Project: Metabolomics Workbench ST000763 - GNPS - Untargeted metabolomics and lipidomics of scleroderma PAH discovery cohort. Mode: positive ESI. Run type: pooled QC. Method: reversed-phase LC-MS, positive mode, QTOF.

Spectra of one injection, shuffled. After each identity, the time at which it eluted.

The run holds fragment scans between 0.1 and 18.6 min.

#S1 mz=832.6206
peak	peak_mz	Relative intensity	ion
1	184.072	42
2	363.365	10	C25H47O+
3	385.273	100
4	448.358	49
5	649.522	47
6	691.607	31	C47H79O3+
7	773.506	50
8	774.638	11
9	797.667	65
10	814.611	32	C49H85NO6P+ (loss of H2O)
Interpretation: Ion formula C49H87NO7P+; adduct and structure open. Class: Glycerophospholipids. Eluted at 8.2 min.

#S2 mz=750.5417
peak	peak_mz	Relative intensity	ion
1	359.259	22	C23H35O3+
2	361.275	5	C23H37O3+
3	364.263	6
4	387.290	14	C25H39O3+
5	390.278	3	C20H41NO4P+
6	392.294	14
7	482.272	2
8	609.527	13	C41H69O3+
9	732.535	2	C43H75NO6P+ (loss of H2O)
10	750.544	100	C43H77NO7P+ precursor
Interpretation: [M+H]+ of PE O-38:6, C43H76NO7P. Eluted at 6.9 min.

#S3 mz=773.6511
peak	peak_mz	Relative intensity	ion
1	184.074	15	C5H15NO4P+
2	369.355	4	C27H45+
3	688.567	28	C39H79NO6P+ (loss of C5H11N)
4	691.579	4
5	715.553	4
6	773.641	100
Interpretation: Lipid: SM 39:1;O2 (C44H89N2O6P, [M+H]+). Only the total of carbons and double bonds is known. Eluted at 9.1 min.

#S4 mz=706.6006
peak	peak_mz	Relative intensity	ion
1	333.278	8	C22H37O2+
2	385.350	14	C27H45O+
3	407.312	10
4	411.350	13	C25H47O4+
5	433.329	12
6	547.474	11	C35H63O4+
7	601.520	9	C39H69O4+
8	671.560	6	C43H75O5+ (loss of H2O + NH3)
9	689.574	11	C43H77O6+ (loss of NH3)
10	706.601	100	C43H80NO6+ precursor
Interpretation: Ion formula C43H80NO6+; adduct and structure open. Class: Glycerolipids. Eluted at 8.6 min.

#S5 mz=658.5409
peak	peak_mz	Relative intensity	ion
1	201.166	7	C15H21+
2	269.227	8	C20H29+
3	285.224	10	C20H29O+
4	287.233	9
5	337.275	58	C21H37O3+
6	339.294	46	C24H37N+•
7	359.256	8
8	623.505	100	C41H67O4+ (loss of H2O + NH3)
9	641.519	66	C41H69O5+ (loss of NH3)
10	658.540	97	C41H72NO5+ precursor
Interpretation: Ion formula C41H72NO5+; adduct and structure open. Class: Glycerolipids. Eluted at 7.3 min.

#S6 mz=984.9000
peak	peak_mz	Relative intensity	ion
1	599.503	8	C39H67O4+
2	601.523	3	C39H69O4+
3	627.537	2	C41H71O4+
4	661.620	3	C43H81O4+
5	663.632	2	C43H83O4+
6	685.612	10	C45H81O4+
7	687.629	14	C45H83O4+
8	689.652	5
9	967.859	3
10	984.893	100	C63H118NO6+ precursor
Interpretation: Ion formula C63H118NO6+; adduct and structure open. Class: Glycerolipids. Eluted at 11.1 min.

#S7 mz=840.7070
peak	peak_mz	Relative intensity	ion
1	519.441	3	C33H59O4+
2	543.441	13	C35H59O4+
3	545.457	18	C35H61O4+
4	547.470	12
5	569.456	4	C37H61O4+
6	595.472	9	C39H63O4+
7	597.484	6
8	599.501	13
9	823.676	15
10	840.706	100	C53H94NO6+ precursor
Interpretation: Ion formula C53H94NO6+; adduct and structure open. Class: Glycerolipids. Eluted at 9.5 min.

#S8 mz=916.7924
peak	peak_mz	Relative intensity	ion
1	261.221	5	C18H29O+
2	599.503	29	C39H67O4+
3	601.521	6	C39H69O4+
4	603.536	12	C39H71O4+
5	863.746	5	C57H99O5+ (loss of 2 H2O + NH3)
6	881.757	100	C57H101O6+ (loss of H2O + NH3)
7	916.792	45	C57H106NO7+ precursor
Interpretation: Best ion formula, uncertain: C57H106NO7+. Eluted at 9.2 min.

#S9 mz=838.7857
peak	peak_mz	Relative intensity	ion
1	88.076	4
2	88.113	24
3	496.438	2	C30H58NO4+
4	550.499	2
5	551.502	7	C35H67O4+
6	578.520	1
7	579.544	4
8	761.483	3
9	761.536	1
10	838.774	100
Interpretation: Ion formula C52H104NO6+; adduct and structure open. Class: Glycerolipids. Eluted at 10.0 min.

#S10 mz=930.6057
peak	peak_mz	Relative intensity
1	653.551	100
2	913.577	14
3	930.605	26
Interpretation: Ion C49H89NO13P+, likely [M+NH4]+ of C49H85O13P; structure open. Class: Glycerophospholipids. Eluted at 6.0 min.

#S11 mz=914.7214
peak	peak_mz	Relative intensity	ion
1	569.455	29	C37H61O4+
2	577.519	25	C37H69O4+
3	595.469	32
4	601.520	52	C39H69O4+
5	603.532	53
6	613.489	15
7	615.498	77	C39H67O5+
8	617.508	36
9	879.741	57
10	897.752	100
Interpretation: triacylglycerol; TG 56:11; C59H92O6; [M+NH4]+. Only the total of carbons and double bonds is known. Eluted at 9.5 min.

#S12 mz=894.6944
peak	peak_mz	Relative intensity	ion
1	184.074	11	C5H15NO4P+
2	809.584	2
3	809.597	2	C46H84NO8P+•
4	832.521	2
5	834.586	1
6	836.648	1
7	894.695	100	C52H97NO8P+ precursor
Interpretation: Fragments are those of a phosphatidylcholine. Mass fits PC 44:4, C52H96NO8P, as [M+H]+. Eluted at 8.5 min.

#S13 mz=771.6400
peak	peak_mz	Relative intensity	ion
1	184.074	20	C5H15NO4P+
2	185.076	6
3	264.266	11
4	612.604	37
5	630.542	11
6	630.619	100	C42H80NO2+
7	710.585	5	C42H81NO5P+ (loss of C2H7NO)
8	753.640	6
Interpretation: Ion formula C44H88N2O6P+; adduct and structure open. Class: Organic phosphoric acids and derivatives. Eluted at 7.8 min.

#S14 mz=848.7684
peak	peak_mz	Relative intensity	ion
1	83.086	2	C6H11+
2	100.113	27
3	537.482	2
4	568.445	1
5	570.458	1
6	620.469	1
7	848.758	100
Interpretation: Ion formula C53H102NO6+; adduct and structure open. Class: Glycerolipids. Eluted at 9.7 min.

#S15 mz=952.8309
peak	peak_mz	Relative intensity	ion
1	577.519	3	C37H69O4+
2	603.536	4	C39H71O4+
3	605.550	11	C39H73O4+
4	625.523	2	C41H69O4+
5	631.566	8	C41H75O4+
6	651.535	11	C43H71O4+
7	653.550	13	C43H73O4+
8	679.568	2	C45H75O4+
9	935.803	12
10	952.833	100	C61H110NO6+ precursor
Interpretation: Ion formula C61H110NO6+; adduct and structure open. Class: Glycerolipids. Eluted at 10.6 min.

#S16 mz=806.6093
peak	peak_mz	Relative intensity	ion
1	184.075	66	C5H15NO4P+
2	502.329	6	C26H49NO6P+
3	503.335	4
4	506.370	4
5	786.599	100
Interpretation: Precursor ion composition C47H85NO7P+; no structure assigned. Eluted at 6.8 min.

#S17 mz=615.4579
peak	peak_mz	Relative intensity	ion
1	89.061	14
2	133.086	31
3	134.089	6
4	177.112	16
5	178.116	6
6	221.138	5
7	415.255	74
8	416.257	100	C23H37NaO5+•
9	598.455	16	C36H63NaO5+•
Interpretation: Ion C36H64NaO6+, likely [M+Na]+ of C36H64O6; structure open. Another ion of the same compound would help confirm this. Eluted at 1.9 min.

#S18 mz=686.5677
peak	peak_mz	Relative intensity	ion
1	197.133	3	C15H17+
2	295.245	8	C22H31+
3	313.243	3
4	313.261	18
5	339.293	55
6	651.537	67	C43H71O4+ (loss of H2O + NH3)
7	669.539	34
8	669.559	15
9	686.572	100	C43H76NO5+ precursor
Interpretation: Ion formula C43H76NO5+; adduct and structure open. Class: Glycerolipids. Eluted at 7.9 min.

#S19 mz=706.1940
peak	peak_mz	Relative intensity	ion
1	343.020	52
2	357.069	100
3	358.067	46
4	359.067	48
5	373.099	86	C12H21O13+
6	374.099	43
7	431.088	55
8	433.086	64
9	447.117	49
10	671.176	54	C30H33F2O15+ (loss of H2FN)
Interpretation: Precursor ion composition C30H35F3NO15+; no structure assigned. Eluted at 4.7 min.

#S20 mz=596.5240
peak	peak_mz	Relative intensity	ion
1	299.261	22	C18H35O3+
2	311.266	5
3	337.276	23	C21H37O3+
4	339.292	5	C21H39O3+
5	561.488	100	C36H65O4+ (loss of H2O + NH3)
6	579.494	4
7	596.516	21
Interpretation: Head-group and chain ions give diacylglycerol: DG 15:0_18:2, C36H66O5, [M+NH4]+. Eluted at 7.3 min.

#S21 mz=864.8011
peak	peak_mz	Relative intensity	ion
1	88.077	16
2	88.113	100
3	549.491	5	C35H65O4+
4	551.503	14	C35H67O4+
5	575.501	5
6	577.518	63	C37H69O4+
7	605.548	11
Interpretation: Ion formula C54H106NO6+; adduct and structure open. Class: Glycerolipids. Eluted at 10.0 min.

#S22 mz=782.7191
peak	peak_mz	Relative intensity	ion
1	88.077	28	C4H10NO+
2	88.114	100
3	184.072	41
4	502.496	7
5	523.474	23	C33H63O4+
6	551.503	41	C35H67O4+
7	723.487	6
Interpretation: Precursor ion composition C48H96NO6+; no structure assigned. Eluted at 9.4 min.

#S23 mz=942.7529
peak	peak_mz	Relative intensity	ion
1	269.225	1
2	337.274	4	C21H37O3+
3	597.486	7	C39H65O4+
4	621.486	15
5	623.502	15	C41H67O4+
6	645.487	4	C43H65O4+
7	647.505	3	C43H67O4+
8	907.768	2
9	925.724	8
10	942.752	100	C61H100NO6+ precursor
Interpretation: Ion formula C61H100NO6+; adduct and structure open. Class: Glycerolipids. Eluted at 9.7 min.

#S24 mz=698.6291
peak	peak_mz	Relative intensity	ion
1	369.352	7	C27H45+
2	411.343	9
3	425.362	31	C26H49O4+
4	439.375	18
5	453.395	13	C28H53O4+
6	481.424	7	C30H57O4+
7	509.454	8
8	537.492	11	C34H65O4+
9	663.620	8
10	698.625	100	C42H84NO6+ precursor
Interpretation: The ion is best explained as C42H84NO6+. Eluted at 9.3 min.

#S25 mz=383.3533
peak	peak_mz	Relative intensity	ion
1	59.065	13
2	81.072	8
3	88.112	5
4	109.102	100	C8H13+
5	127.112	29	C8H15O+
6	239.236	12
7	322.965	10
8	323.221	56
9	338.997	14
10	365.344	14	C24H45O2+ (loss of H2O)
Interpretation: Ion formula C24H47O3+; adduct and structure open. Eluted at 3.6 min.

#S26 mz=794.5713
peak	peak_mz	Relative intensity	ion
1	184.073	100	C5H15NO4P+
2	653.553	64	C43H73O4+
3	735.532	8	C43H76O7P+ (loss of C2H5NO)
4	788.627	11
5	792.090	4
Interpretation: Ion formula C45H81NO8P+; adduct and structure open. Class: Glycerophospholipids. Eluted at 7.2 min.

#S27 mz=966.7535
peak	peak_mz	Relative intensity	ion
1	603.534	1	C39H71O4+
2	621.488	20	C41H65O4+
3	645.476	1
4	647.486	1	C46H63O2+
5	848.652	1
6	931.769	2
7	948.758	3
8	949.724	1
9	949.758	2	C63H99NO5+•
10	966.757	100	C63H100NO6+ precursor
Interpretation: Ion C63H100NO6+, likely [M+NH4]+ of C63H96O6; structure open. Class: Glycerolipids. Eluted at 9.7 min.
